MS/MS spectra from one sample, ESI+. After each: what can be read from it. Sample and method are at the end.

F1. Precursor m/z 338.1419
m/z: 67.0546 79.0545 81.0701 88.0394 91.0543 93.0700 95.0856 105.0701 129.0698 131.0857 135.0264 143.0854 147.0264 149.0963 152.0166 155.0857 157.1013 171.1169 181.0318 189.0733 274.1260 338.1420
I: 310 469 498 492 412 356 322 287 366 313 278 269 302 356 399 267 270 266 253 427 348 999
annotation: [C5H7+] [C6H7+] [C6H9+] [C3H6NO2+] [C7H7+] [C7H9+] [C7H11+] [C8H9+] [C10H9+] [C10H11+] [C8H7S+] [C11H11+ loss of C6H13NO4S] [C9H7S+ loss of C8H17NO4] [C10H13O+ loss of C7H11NO3S] [C7H6NOS+ loss of C10H18O3] [C12H11+ loss of C5H13NO4S] [C12H13+ loss of C5H11NO4S] [C13H15+ loss of C4H9NO4S] [C9H9O2S+ loss of C8H15NO2] [C12H13S+ loss of C5H11NO4] [C16H20NOS+ loss of CH2O2 + H2O] [C17H24NO4S+ precursor]
ID: Composition C17H24NO4S+; not identified further. Eluted at 3.5 min.

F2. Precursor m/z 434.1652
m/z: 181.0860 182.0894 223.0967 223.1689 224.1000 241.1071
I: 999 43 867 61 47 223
annotation: [C10H13O3+] - [C12H15O4+] [C14H23O2+] - [C12H17O5+ loss of C6H11NO6]
ID: Ion C18H28NO11+, likely [M+NH4]+ of C18H24O11; structure open. Eluted at 3.2 min.

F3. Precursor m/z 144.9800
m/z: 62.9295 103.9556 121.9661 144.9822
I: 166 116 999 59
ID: Unknown. Eluted at 7.2 min.

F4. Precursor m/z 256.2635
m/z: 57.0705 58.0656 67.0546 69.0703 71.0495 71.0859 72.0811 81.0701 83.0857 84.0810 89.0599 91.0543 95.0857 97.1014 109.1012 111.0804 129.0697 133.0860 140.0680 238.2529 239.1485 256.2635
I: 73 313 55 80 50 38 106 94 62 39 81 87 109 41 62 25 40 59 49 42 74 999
annotation: [C4H9+ loss of C12H25NO] - [C5H7+ loss of C11H27NO] [C5H9+ loss of C11H25NO] [C4H7O+ loss of C12H27N] [C5H11+ loss of C11H23NO] - [C6H9+ loss of C10H25NO] [C6H11+ loss of C10H23NO] - - - [C7H11+ loss of C9H23NO] [C7H13+ loss of C9H21NO] [C8H13+ loss of C8H21NO] [C7H11O+ loss of C9H23N] - - - [C16H32N+ loss of H2O] - [C16H34NO+ precursor]
ID: Composition C16H34NO+; not identified further. Eluted at 5.1 min.

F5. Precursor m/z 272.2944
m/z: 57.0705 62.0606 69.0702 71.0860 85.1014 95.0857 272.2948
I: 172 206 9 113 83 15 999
annotation: [C4H9+] [C2H8NO+] [C5H9+] [C5H11+] [C6H13+ loss of C11H25NO] [C7H11+ loss of C10H27NO] [C17H38NO+ precursor]
ID: Ion C17H38NO+, likely [M+H]+ of C17H37NO; structure open. Eluted at 5.0 min.
Structure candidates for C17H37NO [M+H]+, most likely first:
  CCCCCCCCCCCCCC(C)NCCO (in silico) 12%
  2-pentadecoxyethanamine, CCCCCCCCCCCCCCCOCCN 10%
  none of these 78%

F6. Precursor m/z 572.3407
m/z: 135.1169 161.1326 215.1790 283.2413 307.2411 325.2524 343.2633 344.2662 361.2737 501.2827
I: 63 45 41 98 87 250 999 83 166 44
annotation: [C10H15+] [C12H17+] [C16H23+] [C21H31+] [C23H31+] - [C23H35O2+] - [C23H37O3+] [C29H41O7+ loss of H9NO3]
ID: Ion C29H50NO10+, likely [M+NH4]+ of C29H46O10; structure open. Eluted at 4.1 min.
Structure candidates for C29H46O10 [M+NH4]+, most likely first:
  CC(CC(=O)O)C1CCC2C3C(O)CC4CC(OC5OC(C(=O)O)C(O)C(O)C5O)CCC4(C)C3CCC12C 11%
  CC(CC(=O)OC1OC(C(=O)O)C(O)C(O)C1O)C1CCC2C3C(O)CC4CC(O)CCC4(C)C3CCC12C 4%
  none of these 85%

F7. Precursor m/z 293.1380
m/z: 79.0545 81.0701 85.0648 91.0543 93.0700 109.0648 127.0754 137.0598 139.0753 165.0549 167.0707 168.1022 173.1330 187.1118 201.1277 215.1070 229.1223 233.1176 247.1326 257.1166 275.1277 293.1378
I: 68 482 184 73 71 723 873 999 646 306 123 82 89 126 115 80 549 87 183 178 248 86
annotation: [C6H7+] [C6H9+] [C5H9O+] [C7H7+] [C7H9+] [C7H9O+ loss of C9H12O4] [C7H11O2+ loss of C9H10O3] [C8H9O2+ loss of C8H12O3] [C8H11O2+ loss of C8H10O3] [C9H9O3+ loss of C7H12O2] [C9H11O3+ loss of C7H10O2] - [C13H17+ loss of C3H4O5] [C13H15O+ loss of C3H6O4] [C14H17O+ loss of C2H4O4] [C14H15O2+ loss of C2H6O3] [C15H17O2+ loss of CH2O2 + H2O] [C14H17O3+ loss of C2H4O2] [C15H19O3+ loss of CH2O2] [C16H17O3+ loss of 2 H2O] [C16H19O4+ loss of H2O] [C16H21O5+ precursor]
ID: Composition C16H21O5+; not identified further. Eluted at 4.2 min.

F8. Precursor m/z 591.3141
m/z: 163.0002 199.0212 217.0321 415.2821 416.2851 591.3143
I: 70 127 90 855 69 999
annotation: [C6H4NaO4+] [C6H8NaO6+] [C6H10NaO7+] [C24H40NaO4+ loss of C6H8O6] - [C30H48NaO10+ precursor]
ID: Ion C30H48NaO10+, likely [M+Na]+ of C30H48O10; structure open. Class: Steroids and steroid derivatives. Eluted at 4.3 min.
Structure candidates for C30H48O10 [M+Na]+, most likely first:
  chenodeoxycholoyl-24-O-(beta-glucuronate), CC(CCC(=O)OC1OC(C(=O)O)C(O)C(O)C1O)C1CCC2C3C(O)CC4CC(O)CCC4(C)C3CCC12C 18%
  hyodeoxycholate 6-O-(beta-glucuronate), CC(CCC(=O)O)C1CCC2C3CC(OC4OC(C(=O)O)C(O)C(O)C4O)C4CC(O)CCC4(C)C3CCC12C 10%
  CC(CCC(=O)O)C1CCC2C3C(O)CC4CC(OC5OC(C(=O)O)C(O)C(O)C5O)CCC4(C)C3CCC12C 7%
  deoxycholoyl-24-O-(beta-glucuronate), CC(CCC(=O)OC1OC(C(=O)O)C(O)C(O)C1O)C1CCC2C3CCC4CC(O)CCC4(C)C3CC(O)C12C 7%
  none of these 58%

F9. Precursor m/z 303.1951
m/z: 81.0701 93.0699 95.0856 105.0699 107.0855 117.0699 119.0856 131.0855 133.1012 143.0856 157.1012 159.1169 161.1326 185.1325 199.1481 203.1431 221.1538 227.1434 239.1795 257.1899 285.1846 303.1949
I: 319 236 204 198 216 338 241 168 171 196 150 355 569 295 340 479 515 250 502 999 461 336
annotation: [C6H9+] [C7H9+] [C7H11+] [C8H9+ loss of C11H18O3] [C8H11+ loss of C11H16O3] [C9H9+ loss of C10H18O3] [C9H11+ loss of C10H16O3] [C10H11+ loss of C9H16O3] [C10H13+ loss of C9H14O3] [C11H11+ loss of C8H16O3] [C12H13+ loss of C7H14O3] [C12H15+ loss of C7H12O3] [C12H17+ loss of C7H10O3] [C14H17+ loss of C5H10O3] [C15H19+ loss of C4H8O3] [C14H19O+ loss of C5H8O2] - [C16H19O+ loss of C3H8O2] [C18H23+ loss of CH2O2 + H2O] [C18H25O+ loss of CH2O2] [C19H25O2+ loss of H2O] [C19H27O3+ precursor]
ID: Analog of Damsin (C=C1C(=O)OC2C1CCC(C)C1CCC(=O)C12C); mass difference +54.0470, +C4H6. That gives C19H26O3 ([M+H]+). The scaffold is a hypothesis. Eluted at 3.0 min.

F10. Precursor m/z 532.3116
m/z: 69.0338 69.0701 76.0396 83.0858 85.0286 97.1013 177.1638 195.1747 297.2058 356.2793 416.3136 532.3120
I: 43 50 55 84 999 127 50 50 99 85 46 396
annotation: [C4H5O+] [C5H9+] [C2H6NO2+] [C6H11+] [C4H5O2+] [C7H13+] [C13H21+] [C13H23O+] [C17H29O4+] [C20H38NO4+ loss of C6H8O6] - [C26H46NO10+ precursor]
ID: Ion formula probably C26H46NO10+. Eluted at 4.2 min.

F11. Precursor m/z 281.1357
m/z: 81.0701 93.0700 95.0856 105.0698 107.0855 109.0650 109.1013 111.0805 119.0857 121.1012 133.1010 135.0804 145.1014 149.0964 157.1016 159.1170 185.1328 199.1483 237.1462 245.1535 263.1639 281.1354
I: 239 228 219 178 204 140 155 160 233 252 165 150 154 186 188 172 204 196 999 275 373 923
annotation: [C6H9+] [C7H9+ loss of C6H13NaO5] [C7H11+ loss of C6H11NaO5] [C8H9+ loss of C5H13NaO5] [C8H11+ loss of C5H11NaO5] [C7H9O+ loss of C6H13NaO4] [C8H13+ loss of C5H9NaO5] [C7H11O+ loss of C6H11NaO4] [C9H11+ loss of C4H11NaO5] [C9H13+ loss of C4H9NaO5] [C10H13+ loss of C3H9NaO5] [C9H11O+ loss of C4H11NaO4] [C11H13+ loss of C2H9NaO5] [C10H13O+ loss of C3H9NaO4] [C12H13+ loss of CH9NaO5] [C12H15+ loss of CH7NaO5] - - [C12H22NaO3+ loss of CO2] - - [C13H22NaO5+ precursor]
ID: Ion C13H22NaO5+, likely [M+Na]+ of C13H22O5; structure open. Eluted at 3.2 min.

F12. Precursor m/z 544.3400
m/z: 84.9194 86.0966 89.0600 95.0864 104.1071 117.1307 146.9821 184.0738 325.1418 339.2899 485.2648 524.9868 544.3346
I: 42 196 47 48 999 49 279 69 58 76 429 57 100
annotation: - [C5H12N+] - [C7H11+] [C5H14NO+] - [C2H5NaO4P+] - - [C21H39O3+] [C23H43NaO7P+ loss of C3H9N] - [C26H52NNaO7P+ precursor]
ID: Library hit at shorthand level: LPC 18:1 | C26H52NO7P | [M+Na]+. (lysophosphatidylcholine). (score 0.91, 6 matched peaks). Eluted at 5.2 min.

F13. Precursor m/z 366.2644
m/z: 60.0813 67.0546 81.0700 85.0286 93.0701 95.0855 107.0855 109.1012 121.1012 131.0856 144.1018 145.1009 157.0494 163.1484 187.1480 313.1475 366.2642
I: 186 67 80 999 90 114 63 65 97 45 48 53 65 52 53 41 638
annotation: [C3H10N+] [C5H7+] [C6H9+] [C4H5O2+] [C7H9+] [C7H11+] [C8H11+] [C8H13+] [C9H13+] [C10H11+] [C7H14NO2+] [C11H13+] [C7H9O4+] [C12H19+] [C14H19+ loss of C7H17NO4] - [C21H36NO4+ precursor]
ID: Composition C21H36NO4+; not identified further. Eluted at 4.4 min.

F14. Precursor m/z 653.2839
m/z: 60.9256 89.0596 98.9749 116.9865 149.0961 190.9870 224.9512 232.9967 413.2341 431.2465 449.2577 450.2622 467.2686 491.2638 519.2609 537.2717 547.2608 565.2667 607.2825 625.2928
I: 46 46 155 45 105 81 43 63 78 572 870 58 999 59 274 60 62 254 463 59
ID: No annotation. Eluted at 4.4 min.

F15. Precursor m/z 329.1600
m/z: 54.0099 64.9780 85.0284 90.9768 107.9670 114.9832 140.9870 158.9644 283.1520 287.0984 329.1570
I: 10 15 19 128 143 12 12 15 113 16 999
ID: Not annotated. Eluted at 7.5 min.

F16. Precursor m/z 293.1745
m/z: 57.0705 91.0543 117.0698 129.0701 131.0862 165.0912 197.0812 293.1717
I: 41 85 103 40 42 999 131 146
annotation: [C4H9+] [C7H7+] [C9H9+ loss of C8H16O4] [C10H9+ loss of C7H16O4] [C10H11+ loss of C7H14O4] [C10H13O2+ loss of C7H12O2] [C10H13O4+ loss of C7H12] [C17H25O4+ precursor]
ID: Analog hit: 5'-Carboxy-alpha-chromanol | Cc1c(C)c2c(c(C)c1O)CCC(C)(CCCC(C)C(=O)O)O2 | [M+H]+ | delta -28.0313 | -C2H4. Formula C17H24O4, [M+H]+. The formula is firmer than the structure. Eluted at 4.9 min.

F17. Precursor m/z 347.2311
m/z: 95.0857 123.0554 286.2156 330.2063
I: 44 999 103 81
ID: Unassigned. Eluted at 4.8 min.

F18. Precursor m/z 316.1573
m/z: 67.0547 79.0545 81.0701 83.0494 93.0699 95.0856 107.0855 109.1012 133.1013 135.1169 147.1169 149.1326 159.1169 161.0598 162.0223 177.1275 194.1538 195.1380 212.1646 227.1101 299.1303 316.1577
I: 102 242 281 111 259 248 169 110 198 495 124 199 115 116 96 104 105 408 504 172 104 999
annotation: [C5H7+] [C6H7+] [C6H9+] [C5H7O+] [C7H9+] [C7H11+] [C8H11+] [C8H13+] [C10H13+ loss of C5H13NO4S] [C10H15+ loss of C5H11NO4S] [C11H15+ loss of C4H11NO4S] [C11H17+ loss of C4H9NO4S] [C12H15+ loss of C3H11NO4S] [C10H9O2+ loss of C5H17NO2S] [C5H8NO3S+ loss of C10H18O] [C12H17O+ loss of C3H9NO3S] [C12H20NO+ loss of C3H6O3S] [C12H19O2+ loss of C3H7NO2S] [C12H22NO2+ loss of C3H4O2S] [C12H19O2S+ loss of C3H7NO2] [C15H23O4S+ loss of NH3] [C15H26NO4S+ precursor]
ID: Ion formula probably C15H26NO4S+. Eluted at 3.5 min.

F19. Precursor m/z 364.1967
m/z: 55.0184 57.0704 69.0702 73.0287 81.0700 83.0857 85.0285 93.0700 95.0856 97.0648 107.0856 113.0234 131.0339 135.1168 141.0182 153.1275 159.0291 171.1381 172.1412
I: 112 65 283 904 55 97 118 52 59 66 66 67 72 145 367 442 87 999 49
annotation: [C3H3O+] [C4H9+] [C5H9+] [C3H5O2+] [C6H9+] [C6H11+] [C4H5O2+] [C7H9+] [C7H11+] [C6H9O+] [C8H11+] [C5H5O3+] [C5H7O4+] [C10H15+] [C6H5O4+] [C10H17O+] [C6H7O5+] [C10H19O2+ loss of C6H11NO6] -
ID: Ion C16H30NO8+, likely [M+NH4]+ of C16H26O8; structure open. Eluted at 3.8 min.

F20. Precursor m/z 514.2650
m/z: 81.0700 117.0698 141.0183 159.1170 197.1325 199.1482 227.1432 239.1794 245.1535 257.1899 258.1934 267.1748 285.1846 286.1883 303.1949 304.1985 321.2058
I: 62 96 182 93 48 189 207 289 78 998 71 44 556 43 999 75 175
annotation: [C6H9+] [C9H9+] [C6H5O4+] [C12H15+] [C15H17+] [C15H19+] [C16H19O+] [C18H23+] [C16H21O2+] [C18H25O+] - [C19H23O+] [C19H25O2+] - [C19H27O3+] - [C19H29O4+ loss of C6H11NO6]
ID: Composition C25H40NO10+; not identified further. Another ion of the same compound would help confirm this. Eluted at 3.0 min.

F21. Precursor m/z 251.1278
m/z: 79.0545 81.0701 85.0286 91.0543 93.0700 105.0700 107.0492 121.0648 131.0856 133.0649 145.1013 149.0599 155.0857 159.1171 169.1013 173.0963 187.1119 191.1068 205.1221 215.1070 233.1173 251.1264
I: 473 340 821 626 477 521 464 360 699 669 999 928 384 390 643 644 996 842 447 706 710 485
annotation: [C6H7+ loss of C8H12O4] [C6H9+ loss of C8H10O4] - [C7H7+ loss of C7H12O4] [C7H9+ loss of C7H10O4] [C8H9+ loss of C6H10O4] [C7H7O+ loss of C7H12O3] [C8H9O+ loss of C6H10O3] [C10H11+ loss of C4H8O4] - [C11H13+ loss of C3H6O4] - [C12H11+ loss of C2H8O4] [C12H15+ loss of C2H4O4] [C13H13+ loss of CH6O4] [C12H13O+ loss of C2H6O3] [C13H15O+ loss of CH2O2 + H2O] [C12H15O2+ loss of C2H4O2] [C13H17O2+ loss of CH2O2] [C14H15O2+ loss of 2 H2O] [C14H17O3+ loss of H2O] [C14H19O4+ precursor]
ID: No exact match. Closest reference: Burrodin, C=C1C(=O)OC2CC(C)C3C(O)CC(=O)C3(C)CC12 ([M+H]+ 265.1434), shifted by -14.0157 (-CH2). Ion C14H19O4+, neutral C14H18O4. The formula is firmer than the structure. Eluted at 3.2 min.

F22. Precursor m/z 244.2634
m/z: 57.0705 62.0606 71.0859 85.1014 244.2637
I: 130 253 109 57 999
annotation: [C4H9+ loss of C11H25NO] [C2H8NO+ loss of C13H26] [C5H11+ loss of C10H23NO] [C6H13+ loss of C9H21NO] [C15H34NO+ precursor]
ID: Ion C15H34NO+, likely [M+H]+ of C15H33NO; structure open. Eluted at 4.6 min.
Structure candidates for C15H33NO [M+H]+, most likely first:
  2-(tridecan-2-ylamino)ethanol, CCCCCCCCCCCC(C)NCCO 16%
  none of these 84%

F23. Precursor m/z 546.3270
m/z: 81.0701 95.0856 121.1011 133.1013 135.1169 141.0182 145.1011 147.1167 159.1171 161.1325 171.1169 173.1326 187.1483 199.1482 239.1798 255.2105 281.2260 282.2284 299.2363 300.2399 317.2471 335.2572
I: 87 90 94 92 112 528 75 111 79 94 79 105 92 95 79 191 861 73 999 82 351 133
annotation: [C6H9+] [C7H11+] [C9H13+] [C10H13+] [C10H15+] [C6H5O4+] [C11H13+] [C11H15+] [C12H15+] [C12H17+] [C13H15+] [C13H17+] [C14H19+] [C15H19+] [C18H23+] [C19H27+] [C21H29+] - [C21H31O+] - [C21H33O2+] [C21H35O3+]
ID: Ion C27H48NO10+, likely [M+NH4]+ of C27H44O10; structure open. Class: Steroids and steroid derivatives. Eluted at 3.1 min.

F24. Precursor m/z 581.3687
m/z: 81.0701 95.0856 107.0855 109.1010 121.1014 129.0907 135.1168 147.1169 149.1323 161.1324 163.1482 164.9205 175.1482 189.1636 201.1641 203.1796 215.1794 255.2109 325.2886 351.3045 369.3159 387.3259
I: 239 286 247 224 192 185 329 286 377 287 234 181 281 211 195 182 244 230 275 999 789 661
annotation: [C6H9+] [C7H11+] [C8H11+] [C8H13+] [C9H13+] [C7H13O2+] [C10H15+] [C11H15+] [C11H17+] [C12H17+] [C12H19+] - [C13H19+] [C14H21+] [C15H21+] [C15H23+] [C16H23+] [C19H27+] [C24H37+] [C26H39+] [C26H41O+] [C26H43O2+ loss of C6H10O7]
ID: Composition C32H53O9+; not identified further. Another ion of the same compound would help confirm this. Eluted at 4.2 min.

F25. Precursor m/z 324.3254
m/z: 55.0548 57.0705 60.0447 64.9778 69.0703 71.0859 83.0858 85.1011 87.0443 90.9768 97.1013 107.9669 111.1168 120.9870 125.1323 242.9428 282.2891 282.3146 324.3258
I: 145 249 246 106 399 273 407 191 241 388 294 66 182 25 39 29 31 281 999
annotation: [C4H7+] [C4H9+] [C2H6NO+] - [C5H9+] [C5H11+] [C6H11+] [C6H13+] - - [C7H13+] - [C8H15+] - [C9H17+ loss of C12H25NO] - - [C19H40N+ loss of C2H2O] [C21H42NO+ precursor]
ID: Composition C21H42NO+; not identified further. Eluted at 7.7 min.

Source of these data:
Source: Homo sapiens
Instrument: Q Exactive
Clinical group: healthy
Method: C18 positive ESI, Q Exactive
Extract: methanol
Material: urine
Dataset: Amerindians UrbanizationGradient
Tags: feces, urine, skin, urban
